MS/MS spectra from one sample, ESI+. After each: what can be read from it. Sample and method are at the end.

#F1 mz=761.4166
301.1544 100
169.1333 83 C9H17N2O+
120.0799 65 C8H10N+
314.2071 61
544.3127 61
761.4203 58 precursor
448.2226 57
197.1283 51 C10H17N2O2+
420.2276 46
319.1652 45
466.2334 37
218.1174 34 C13H16NO2+
296.1967 29
190.1226 23 C12H16NO+
662.3531 21 C36H48N5O7+ (loss of C5H9NO)
526.3019 19
545.3152 19
302.1578 18
What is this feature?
C41H57N6O8+; most likely C41H56N6O8 as [M+H]+. No structure assigned. Class: Peptidomimetics. Elutes at 9.0 min.
Chance of each structure for C41H56N6O8 [M+H]+: 0.13 xentrivalpeptide Q, CC(C)C(NC(=O)Cc1ccccc1)C(=O)NC1C(=O)NC(Cc2ccccc2)C(=O)N2CCCC2C(=O)NC(C(C)C)C(=O)NC(C(C)C)C(=O)OC1C; 0.87 none of these

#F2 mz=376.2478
150.0577 100 C5H12NO2S+
104.0519 79 C4H10NS+
133.0310 49 C5H9O2S+
310.2378 13 C18H32NO3+ (loss of CH6OS)
226.2159 10
102.0542 8 C4H8NO2+
97.1001 7 C7H13+
151.0605 6
191.1789 5 C14H23+
121.1008 5 C9H13+
328.2476 5 C18H34NO4+ (loss of CH4S)
97.0638 4 C6H9O+
95.0846 4 C7H11+
105.0542 4
135.1171 4 C10H15+
106.0477 3 C3H8NO3+
209.1892 3 C14H25O+
111.1160 3 C8H15+
Best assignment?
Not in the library, but it fragments like FA 14:1 amide of methionine offset by +18.0106 = +H2O. Ion formula C19H38NO4S+. Probably water added: a hydrated form, or a less dehydrated ion of the same compound; the site is not known. Elutes at 10.5 min.

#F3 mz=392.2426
166.0535 100 C5H12NO3S+
310.2374 86 C18H32NO3+ (loss of CH6O2S)
328.2476 49 C18H34NO4+ (loss of CH4OS)
149.0251 36 C5H9O3S+
98.0584 34 C5H8NO+
144.0645 23 C6H10NO3+
102.0542 22 C4H8NO2+
311.2386 14
329.2516 13
100.0386 11 C4H6NO2+
167.0577 11
264.2322 10 C17H30NO+
168.0506 6
107.0839 5 C8H11+
192.0322 5 C6H10NO4S+
131.0166 5 C5H7O2S+
95.0862 5 C7H11+
148.0424 5 C5H10NO2S+
Identity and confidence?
C19H38NO5S+; most likely C19H37NO5S as [M+H]+. No structure assigned. Elutes at 9.1 min.
Chance of each structure for C19H37NO5S [M+H]+: 0.21 CCCCCCCCCCCC(O)CC(=O)NC(CCS(C)=O)C(=O)O (in silico); 0.79 none of these

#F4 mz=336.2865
280.2999 100 C19H38N+ (loss of C2O2)
95.0845 36 C7H11+
109.0997 23 C8H13+
322.3098 21
281.3034 18
123.1153 17 C9H15+
97.0992 14 C7H13+
224.2360 10 C15H30N+
308.2912 5 C20H38NO+ (loss of CO)
121.1008 5 C9H13+
137.1296 4
323.3161 4
168.1010 3
184.1684 3
334.2513 3
265.2734 3
275.1946 3
334.2795 3
Identity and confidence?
The ion is C21H38NO2+. Another ion of the same compound would help confirm this. Elutes at 12.7 min.

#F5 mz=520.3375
133.0851 100
102.0665 69 C3H8N3O+
520.3419 60 precursor
124.0803 56
147.1127 27 C6H15N2O2+
146.0934 26
129.1016 26 C6H13N2O+
177.1126 25
98.0593 20 C5H8NO+
190.0533 19 C7H12NO3S+
282.2430 18 C17H32NO2+
456.3452 16 C24H46N3O5+ (loss of CH4OS)
144.0764 12 C5H10N3O2+
130.0859 12 C6H12NO2+
294.1490 10 C11H24N3O4S+
155.0979 10
168.1062 8
374.2376 8
Which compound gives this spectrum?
C25H50N3O6S+; most likely C25H49N3O6S as [M+H]+. No structure assigned. Elutes at 7.8 min.

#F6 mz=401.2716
147.1120 100 C6H15N2O2+
128.1062 85 C7H14NO+
129.1019 60 C6H13N2O+
130.0851 58 C6H12NO2+
401.2752 50 precursor
246.1812 41
183.1513 17
156.0997 17
134.9769 17
148.1161 17
211.1419 15 C11H19N2O2+
152.9447 13
114.0903 11 C6H12NO+
134.0245 11 C7H4NO2+
260.1982 10
144.0802 10 C10H10N+
116.1052 9 C6H14NO+
150.0542 9 C8H8NO2+
Best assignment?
C19H37N4O5+; most likely C19H36N4O5 as [M+H]+. No structure assigned. Class: Polypeptides. Elutes at 3.7 min.
Chance of each structure for C19H36N4O5 [M+H]+: 0.06 CCC(C)C(NC(C)=O)C(=O)NC(C(=O)NC(CCCCN)C(=O)O)C(C)C (in silico); 0.05 CC(=O)NC(CC(C)C)C(=O)NC(C(=O)NC(CCCCN)C(=O)O)C(C)C (in silico); 0.89 none of these

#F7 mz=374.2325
104.0517 100 C4H10NS+
150.0575 98 C5H12NO2S+
133.0312 66 C5H9O2S+
95.0842 48 C7H11+
109.1000 17 C8H13+
308.2213 13
123.1160 11 C9H15+
102.0536 10 C4H8NO2+
133.1002 8 C10H13+
152.0548 8
165.1633 7
189.1624 7 C14H21+
119.0842 6 C9H11+
151.0601 6
98.0596 6 C5H8NO+
107.0848 5 C8H11+
97.0995 5 C7H13+
100.1106 5
Annotation?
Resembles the [M+H]+ spectrum of 3-hydroxylauroyl methionine (CCCCCCCCCC(O)CC(=O)NC(CCSC)C(=O)O, m/z 348.2203); the precursor differs by +C2H2. Ion C19H36NO4S+, neutral C19H35NO4S. Probably C2H2 more (two carbons and a double bond); the site is not known. The scaffold is a hypothesis. Elutes at 9.8 min.

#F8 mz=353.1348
191.0854 100 C15H11+
219.0801 85 C16H11O+
115.0533 65 C9H7+
203.0854 55 C16H11+
187.0389 25 C11H7O3+
231.0805 23 C17H11O+
265.0859 19 C17H13O3+ (loss of C4H8O2)
220.0848 18
192.0895 17
159.0438 15 C10H7O2+
143.0487 14 C10H7O+
202.0775 14
193.1004 13 C15H13+
105.0325 12 C7H5O+
204.0906 11
131.0487 9 C9H7O+
247.0757 8 C17H11O2+
178.0779 7
Which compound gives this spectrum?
C21H21O5+; most likely C21H20O5 as [M+H]+. No structure assigned. Elutes at 10.3 min.

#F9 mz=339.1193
191.0854 100 C15H11+
115.0534 70 C9H7+
219.0804 67 C16H11O+
203.0853 48 C16H11+
187.0390 19 C11H7O3+
202.0777 18
231.0806 17 C17H11O+
192.0891 16
159.0440 14 C10H7O2+
105.0326 13 C7H5O+
143.0487 12 C10H7O+
220.0841 11
131.0483 10 C9H7O+
193.1004 10 C15H13+
178.0776 9
204.0900 9
265.0860 8 C17H13O3+ (loss of C3H6O2)
116.0567 8
Which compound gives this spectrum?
C20H19O5+; most likely C20H18O5 as [M+H]+. No structure assigned. Elutes at 9.4 min.

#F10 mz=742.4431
742.4462 100 precursor
169.1334 33 C9H17N2O+
120.0799 31 C8H10N+
197.1282 31 C10H17N2O2+
330.1811 23
296.1966 20
625.3691 19
413.2752 15
526.3018 14 C28H40N5O5+
643.3798 13 C33H51N6O7+ (loss of C5H9NO)
183.1127 11 C9H15N2O2+
427.2335 10
724.4360 10 C38H58N7O7+ (loss of H2O)
302.1861 9
245.1283 8
626.3725 7
344.1968 7
217.1543 6 C10H21N2O3+
What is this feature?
C38H60N7O8+; most likely C38H59N7O8 as [M+H]+. No structure assigned. Class: Peptidomimetics. Elutes at 6.7 min.
Chance of each structure for C38H59N7O8 [M+H]+: 0.14 CC(C)C(N)C(=O)NC1C(=O)NC(Cc2ccccc2)C(=O)N2CCCC2C(=O)NC(C(C)C)C(=O)NC(C(C)C)C(=O)NC(C(C)C)C(=O)OC1C (in silico); 0.86 none of these

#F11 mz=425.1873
264.1226 100 C14H18NO4+
389.1708 82 C20H25N2O6+ (loss of 2 H2O)
341.1498 79 C19H21N2O4+ (loss of CH8O4)
120.0799 38 C8H10N+
116.0700 34 C5H10NO2+
407.1844 23
263.1396 22
390.1735 19
162.0908 18 C10H12NO+
198.0905 16 C13H12NO+
144.0808 16 C10H10N+
236.0593 16
228.0996 15 C14H14NO2+
265.1253 15
182.0933 14
152.0817 13
130.0851 12 C6H12NO2+
246.1138 12
Which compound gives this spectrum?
C20H29N2O8+; most likely C20H28N2O8 as [M+H]+. No structure assigned. Class: Carboxylic acids and derivatives. Elutes at 4.1 min.
Chance of each structure for C20H28N2O8 [M+H]+: 0.19 O=C(CNC(Cc1ccccc1)C(=O)N1CCCC1C(=O)O)C(O)C(O)C(O)CO (in silico); 0.04 O=C(O)C1CCCN1C(=O)C(Cc1ccccc1)NCC1(O)OC(CO)C(O)C1O (in silico); 0.77 none of these

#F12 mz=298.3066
280.2995 100 C19H38N+ (loss of H2O)
95.0845 30 C7H11+
281.3031 20
109.1004 11 C8H13+
97.0999 9 C7H13+
123.1162 3 C9H15+
111.1156 3 C8H15+
96.0875 2
Identity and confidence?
Level 3: related to the [M+H]+ ion of 1-desoxymethylsphinganine (m17:0), CCCCCCCCCCCCCCCC(O)CN, with +C2H2 (+26.0157 Da). Ion C19H40NO+, neutral C19H39NO. Likely change: C2H2 more (two carbons and a double bond). Elutes at 10.2 min.

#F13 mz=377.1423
243.0875 100
377.1446 45 precursor
198.0665 19
172.0869 18 C10H10N3+
244.0914 11
185.0926 9
99.0434 6 C5H7O2+
200.0820 5
359.1359 4 C17H19N4O5+ (loss of H2O)
126.0548 3
216.0755 3
145.0756 3
375.1913 3
144.0798 2
95.0596 2
130.0647 2
202.0862 2
277.1325 2
What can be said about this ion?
[M+H]+ of C17H20N4O6. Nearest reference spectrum Riboflavin, Cc1cc2nc3c(=O)[nH]c(=O)nc-3n(CC(O)C(O)C(O)CO)c2cc1C; the fit is partial, so an isomer is as likely. Elutes at 4.1 min.

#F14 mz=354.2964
224.2373 100 C15H30N+
95.0845 42 C7H11+
109.1006 21 C8H13+
225.2418 19
123.1160 10 C9H15+
97.1002 6 C7H13+
111.1162 5 C8H15+
336.2903 4 C21H38NO2+ (loss of H2O)
242.2458 4 C15H32NO+
137.1325 4
96.0878 3
110.1026 3
102.0906 3
124.1206 2
308.2960 2
Which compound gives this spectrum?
The ion is C21H40NO3+. Elutes at 12.7 min.

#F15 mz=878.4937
169.1337 100 C9H17N2O+
413.2754 92
301.1549 69
197.1287 63 C10H17N2O2+
319.1655 63
120.0801 51 C8H10N+
466.2339 49
448.2234 45
296.1968 44
218.1175 42 C13H16NO2+
661.3907 41
761.4195 32
662.3555 27
662.3895 20
414.2797 20
445.2448 18
417.2496 17
467.2369 17
Identity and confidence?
The ion is C46H68N7O10+. Elutes at 8.5 min.

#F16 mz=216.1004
117.0569 100
156.0810 72 C11H10N+ (loss of C2H4O2)
191.0852 71
130.0649 68 C9H8N+ (loss of C4H6O2)
129.0689 62 C10H9+ (loss of C3H5NO2)
118.0640 55 C8H8N+ (loss of C5H6O2)
146.0593 39 C9H8NO+ (loss of C4H6O)
143.0729 36
174.0912 30 C11H12NO+ (loss of C2H2O)
144.0804 27 C10H10N+ (loss of C3H4O2)
132.0789 26 C9H10N+ (loss of C4H4O2)
131.0717 23
158.0962 20 C11H12N+ (loss of C2H2O2)
202.0861 19 C12H12NO2+ (loss of CH2)
146.0952 18 C10H12N+ (loss of C3H2O2)
192.0924 18
128.0618 16
184.0762 15 C12H10NO+ (loss of CH4O)
What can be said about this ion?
The ion is C13H14NO2+. Elutes at 3.7 min.

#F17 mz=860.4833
643.3796 100
301.1545 75
625.3691 71
860.4846 56 precursor
448.2225 46
120.0800 42 C8H10N+ phenylalanine immonium
169.1335 42 C9H17N2O+
420.2280 40
644.3824 38
197.1284 33 C10H17N2O2+
296.1967 28
626.3722 28
413.2754 27
319.1653 19
466.2332 18
218.1176 17 C13H16NO2+ (*C(=O)C(NC(=O)Cc1ccccc1)C(C)C)
761.4192 17 C41H57N6O8+ (loss of C5H9NO)
302.1579 14
Best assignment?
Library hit: xentrivalpeptide A; C46H65N7O9; [M+H]+; C1(=O)NC(C(C)C)C(=O)NC(C(C)C)C(=O)NC(C(C)C)C(=O)OC(C)C(NC(=O)C(NC(=O)Cc2ccccc2)C(C)C)C(=O)NC(Cc2ccccc2)C(=O)N2CCCC12. Belongs to Peptidomimetics. Elutes at 9.6 min.

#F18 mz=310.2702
250.2533 100 C17H32N+ (loss of C2H4O2)
95.0844 72 C7H11+
109.1003 30 C8H13+
121.1000 21 C9H13+
135.1160 19 C10H15+
107.0842 17 C8H11+
251.2563 13
123.1164 10 C9H15+
292.2615 9 C19H34NO+ (loss of H2O)
96.0871 8
154.1586 7 C10H20N+
149.1317 7 C11H17+
233.2248 7 C17H29+ (loss of C2H7NO2)
168.1744 6 C11H22N+
97.1006 4 C7H13+
268.2632 4
163.1478 4
136.9734 4
Which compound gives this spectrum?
Ion formula probably C19H36NO2+. Elutes at 10.7 min.

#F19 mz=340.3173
280.2995 100 C19H38N+ (loss of C2H4O2)
95.0844 22 C7H11+
281.3038 20
109.1003 15 C8H13+
322.3105 15 C21H40NO+ (loss of H2O)
97.0996 11 C7H13+
123.1165 3
323.3135 3
111.1166 3
137.1311 2
What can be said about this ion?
C21H42NO2+; most likely C21H41NO2 as [M+H]+. No structure assigned. Elutes at 12.6 min.

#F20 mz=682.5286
682.5324 100 precursor
340.2599 25
453.3429 10
227.1753 9 C12H23N2O2+
196.1329 9 C11H18NO2+
326.2444 8
343.2815 6
199.1803 6 C11H23N2O+
341.2629 5
114.0904 4 C6H12NO+
213.1603 4
142.0858 3 C7H12NO2+
100.1114 3 C6H14N+
439.3306 3
454.3470 3
185.1640 2 C10H21N2O+
456.3630 2
228.1789 2
Best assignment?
C34H68N9O5+; most likely C34H67N9O5 as [M+H]+. No structure assigned. Elutes at 5.2 min.

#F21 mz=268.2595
226.2527 100 C15H32N+ (loss of C2H2O)
97.1001 16 C7H13+
227.2558 14
268.2632 10 precursor
111.1158 4 C8H15+
What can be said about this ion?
The ion is C17H34NO+. Elutes at 11.2 min.
Chance of each structure for C17H33NO [M+H]+: 0.17 CCCCC=CCCCCCCCCCNC(C)=O (in silico); 0.83 none of these

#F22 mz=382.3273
252.2687 100 C17H34N+
253.2712 20
95.0845 17 C7H11+
109.1005 9 C8H13+
97.0996 8 C7H13+
364.3202 5 C23H42NO2+ (loss of H2O)
270.2775 4 C17H36NO+
102.0900 4 C5H12NO+
123.1166 4
137.1319 3
336.3241 3
308.3310 2
254.2751 2
What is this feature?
The ion is C23H44NO3+. Elutes at 13.6 min.

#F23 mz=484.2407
267.1341 100
190.1222 66 C12H16NO+
166.0862 61 C9H12NO2+
100.1111 55 C6H14N+
218.1177 38 C13H16NO2+
120.0801 25 C8H10N+
128.1060 22 C7H14NO+
156.1019 15 C8H14NO2+
249.1235 13
268.1374 13
221.1283 13 C12H17N2O2+
354.2756 9
191.1264 9
167.0886 9
241.1913 7
320.2973 7
199.1801 7 C11H23N2O+
319.7943 6
Best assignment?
C26H34N3O6+; most likely C26H33N3O6 as [M+H]+. No structure assigned. Elutes at 7.2 min.

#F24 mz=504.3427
147.1123 100 C6H15N2O2+
226.2160 85 C14H28NO+
504.3459 80 precursor
130.0858 51 C6H12NO2+
104.0519 43 C4H10NS+
129.1017 28 C6H13N2O+
133.0853 21
102.0667 17 C3H8N3O+
227.2197 12
124.0801 9
278.1533 9 C11H24N3O3S+
282.2428 8 C17H32NO2+
177.1125 7
191.1797 6 C14H23+
209.1888 6 C14H25O+
148.1151 5
330.2464 5 C18H36NO2S+
131.0882 4
Which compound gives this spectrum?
C25H50N3O5S+; most likely C25H49N3O5S as [M+H]+. No structure assigned. Class: Polypeptides. Elutes at 8.6 min.
Chance of each structure for C25H49N3O5S [M+H]+: 0.21 CCCCCCCCCCCC(O)CC(=O)NC(CCSC)C(=O)NC(CCCCN)C(=O)O (in silico); 0.79 none of these

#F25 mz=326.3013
266.2828 100 C18H36N+ (loss of C2H4O2)
282.2242 79
95.0840 35 C7H11+
109.0999 27 C8H13+
308.2958 21 C20H38NO+ (loss of H2O)
267.2876 19
280.2501 17
224.2385 14 C15H30N+
236.2356 14 C16H30N+ (loss of C4H10O2)
252.2677 11 C17H34N+ (loss of C3H6O2)
99.0119 10
253.2658 9
282.2609 9
123.1156 9 C9H15+
97.0992 8 C7H13+
186.2242 7
283.2280 7
102.0309 7
Which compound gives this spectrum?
The ion is C20H40NO2+. Elutes at 12.0 min.

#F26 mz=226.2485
97.1004 100 C7H13+
95.0837 30 C7H11+
107.0851 21
111.1168 17 C8H15+
135.1172 16
98.1024 13
97.0632 12
97.9904 10
125.0953 10
109.1010 9 C8H13+
111.0791 8
121.1015 7
96.0878 7
153.1281 7
149.1330 6
105.0706 6
125.0688 5
138.0193 5
Annotation?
The ion is C15H32N+. Possibly formed in the source. Elutes at 11.2 min.

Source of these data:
Organism or sample type: Photorhabdus or Xenorhabdus
Mass spectrometer: impact
Study design: A screen of 114 Photorhabdus and Xenorhabdus strains from Thailand, each extracted with methanol after growth in two different media. The aim is to profile the secondary metabolites of the strains.
Preparation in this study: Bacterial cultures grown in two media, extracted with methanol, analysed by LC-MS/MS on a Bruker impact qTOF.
Sample: extract: methanol; material: bacterial culture extract; method: Bruker impact qTOF LC-MS/MS
Dataset: PhotoXeno Thai screen
Accession: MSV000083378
